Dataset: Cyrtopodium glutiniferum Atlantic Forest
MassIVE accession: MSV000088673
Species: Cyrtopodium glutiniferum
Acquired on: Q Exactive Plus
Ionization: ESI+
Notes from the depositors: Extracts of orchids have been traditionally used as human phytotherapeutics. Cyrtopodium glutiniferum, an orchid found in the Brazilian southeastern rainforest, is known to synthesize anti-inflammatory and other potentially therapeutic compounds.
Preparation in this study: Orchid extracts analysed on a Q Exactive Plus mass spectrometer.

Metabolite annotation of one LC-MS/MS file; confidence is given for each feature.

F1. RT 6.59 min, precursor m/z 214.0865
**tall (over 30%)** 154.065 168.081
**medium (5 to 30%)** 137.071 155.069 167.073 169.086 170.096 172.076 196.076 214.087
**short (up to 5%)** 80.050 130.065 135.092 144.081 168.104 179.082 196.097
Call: Ion C13H12NO2+, likely [M+H]+ of C13H11NO2; structure open.
Ranked candidates for C13H11NO2 [M+H]+: 5-(1H-indol-3-yl)penta-2,4-dienoic acid, O=C(O)C=CC=Cc1c[nH]c2ccccc12: 7% | 2-(3H-pyrrolo[1,2-a]indol-3-yl)acetic acid, O=C(O)CC1C=Cn2c1cc1ccccc12: 5% | none of these: 88%
Peaks: 130.065 = C9H8N+ | 154.065 = C11H8N+ | 168.081 = C12H10N+ | 170.096 = C12H12N+ | 172.076 = C11H10NO+ | 196.076 = C13H10NO+ | 214.087 = C13H12NO2+ (precursor)

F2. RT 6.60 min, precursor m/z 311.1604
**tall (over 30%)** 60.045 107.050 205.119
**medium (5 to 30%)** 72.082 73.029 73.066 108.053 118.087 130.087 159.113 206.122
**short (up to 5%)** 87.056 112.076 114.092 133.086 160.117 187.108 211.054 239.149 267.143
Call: Ion C15H23N2O5+, likely [M+H]+ of C15H22N2O5; structure open. Likely class: Carboxylic acids and derivatives.
Peaks: 60.045 = C2H6NO+ | 72.082 = C4H10N+ | 73.029 = C3H5O2+ | 73.066 = C4H9O+ | 107.050 = C7H7O+ | 118.087 = C5H12NO2+ | 130.087 = C6H12NO2+ | 133.086 = C6H13O3+ | 159.113 = C7H15N2O2+ | 187.108 = C8H15N2O3+ | 205.119 = C8H17N2O4+

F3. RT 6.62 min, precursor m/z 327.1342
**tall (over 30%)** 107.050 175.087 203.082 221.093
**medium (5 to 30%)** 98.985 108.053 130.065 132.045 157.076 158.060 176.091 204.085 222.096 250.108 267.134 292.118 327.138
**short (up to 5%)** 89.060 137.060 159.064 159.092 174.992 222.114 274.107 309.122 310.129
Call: Ion C18H19N2O4+, likely [M+H]+ of C18H18N2O4; structure open.
Peaks: 107.050 = C7H7O+ | 130.065 = C9H8N+ | 132.045 = C8H6NO+ | 137.060 = C8H9O2+ | 157.076 = C10H9N2+ | 158.060 = C10H8NO+ | 175.087 = C10H11N2O+ | 203.082 = C11H11N2O2+ | 221.093 = C11H13N2O3+ | 250.108 = C13H16NO4+ | 327.138 = C18H19N2O4+ (precursor)

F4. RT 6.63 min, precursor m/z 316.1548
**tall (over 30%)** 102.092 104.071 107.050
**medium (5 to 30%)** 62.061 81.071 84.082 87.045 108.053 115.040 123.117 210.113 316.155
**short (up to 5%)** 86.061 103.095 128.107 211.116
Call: Ion formula C18H22NO4+; adduct and structure open.
Peaks: 62.061 = C2H8NO+ | 81.071 = C6H9+ | 84.082 = C5H10N+ | 86.061 = C4H8NO+ | 87.045 = C4H7O2+ | 102.092 = C5H12NO+ | 104.071 = C4H10NO2+ | 107.050 = C7H7O+ | 115.040 = C5H7O3+ | 123.117 = C9H15+ | 210.113 = C11H16NO3+ | 316.155 = C18H22NO4+ (precursor)

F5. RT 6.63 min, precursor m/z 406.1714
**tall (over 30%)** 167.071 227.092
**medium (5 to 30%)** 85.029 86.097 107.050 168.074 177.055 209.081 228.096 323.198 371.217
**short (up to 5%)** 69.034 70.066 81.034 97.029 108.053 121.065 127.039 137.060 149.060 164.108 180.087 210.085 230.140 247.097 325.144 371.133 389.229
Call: Ion formula C17H28NO10+; adduct and structure open.
Peaks: 85.029 = C4H5O2+ | 107.050 = C7H7O+ | 164.108 = C10H14NO+ | 167.071 = C9H11O3+ | 177.055 = C10H9O3+ | 209.081 = C11H13O4+ | 227.092 = C11H15O5+

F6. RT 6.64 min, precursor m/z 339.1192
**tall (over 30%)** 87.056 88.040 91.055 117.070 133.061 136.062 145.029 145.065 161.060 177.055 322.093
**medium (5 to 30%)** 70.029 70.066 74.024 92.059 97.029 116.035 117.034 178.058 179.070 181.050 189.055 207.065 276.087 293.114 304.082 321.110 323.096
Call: Ion C15H19N2O7+, likely [M+H]+ of C15H18N2O7; structure open.
Peaks: 70.029 = C3H4NO+ | 70.066 = C4H8N+ | 74.024 = C2H4NO2+ | 87.056 = C3H7N2O+ | 88.040 = C3H6NO2+ | 91.055 = C7H7+ | 97.029 = C5H5O2+ | 116.035 = C4H6NO3+ | 117.034 = C8H5O+ | 117.070 = C9H9+ | 133.061 = C4H9N2O3+ | 145.029 = C9H5O2+ | 145.065 = C10H9O+ | 161.060 = C10H9O2+ | 177.055 = C10H9O3+ | 179.070 = C10H11O3+ | 181.050 = C9H9O4+ | 189.055 = C11H9O3+ | 207.065 = C11H11O4+ | 293.114 = C14H17N2O5+ | 304.082 = C15H14NO6+ | 321.110 = C15H17N2O6+ | 322.093 = C15H16NO7+

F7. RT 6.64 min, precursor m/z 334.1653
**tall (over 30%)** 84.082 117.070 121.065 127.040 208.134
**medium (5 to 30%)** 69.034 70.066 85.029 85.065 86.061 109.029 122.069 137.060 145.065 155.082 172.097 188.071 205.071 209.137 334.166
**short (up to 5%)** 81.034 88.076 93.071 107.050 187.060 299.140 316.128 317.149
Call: Ion formula C18H24NO5+; adduct and structure open.
Peaks: 69.034 = C4H5O+ | 70.066 = C4H8N+ | 84.082 = C5H10N+ | 85.029 = C4H5O2+ | 85.065 = C5H9O+ | 86.061 = C4H8NO+ | 88.076 = C4H10NO+ | 93.071 = C7H9+ | 109.029 = C6H5O2+ | 117.070 = C9H9+ | 121.065 = C8H9O+ | 127.040 = C6H7O3+ | 137.060 = C8H9O2+ | 145.065 = C10H9O+ | 172.097 = C8H14NO3+ | 187.060 = C8H11O5+ | 188.071 = C11H10NO2+ | 208.134 = C12H18NO2+ | 334.166 = C18H24NO5+ (precursor)

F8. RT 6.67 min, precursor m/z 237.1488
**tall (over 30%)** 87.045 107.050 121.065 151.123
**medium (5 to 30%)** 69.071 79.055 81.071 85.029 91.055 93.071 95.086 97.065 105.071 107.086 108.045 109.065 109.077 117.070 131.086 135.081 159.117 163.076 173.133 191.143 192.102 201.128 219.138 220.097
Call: Ion formula C14H21O3+; adduct and structure open.
Peaks: 69.071 = C5H9+ | 79.055 = C6H7+ | 81.071 = C6H9+ | 85.029 = C4H5O2+ | 87.045 = C4H7O2+ | 91.055 = C7H7+ | 93.071 = C7H9+ | 95.086 = C7H11+ | 97.065 = C6H9O+ | 105.071 = C8H9+ | 107.050 = C7H7O+ | 107.086 = C8H11+ | 109.065 = C7H9O+ | 117.070 = C9H9+ | 121.065 = C8H9O+ | 131.086 = C10H11+ | 135.081 = C9H11O+ | 159.117 = C12H15+ | 163.076 = C10H11O2+ | 173.133 = C13H17+ | 191.143 = C13H19O+ | 201.128 = C14H17O+
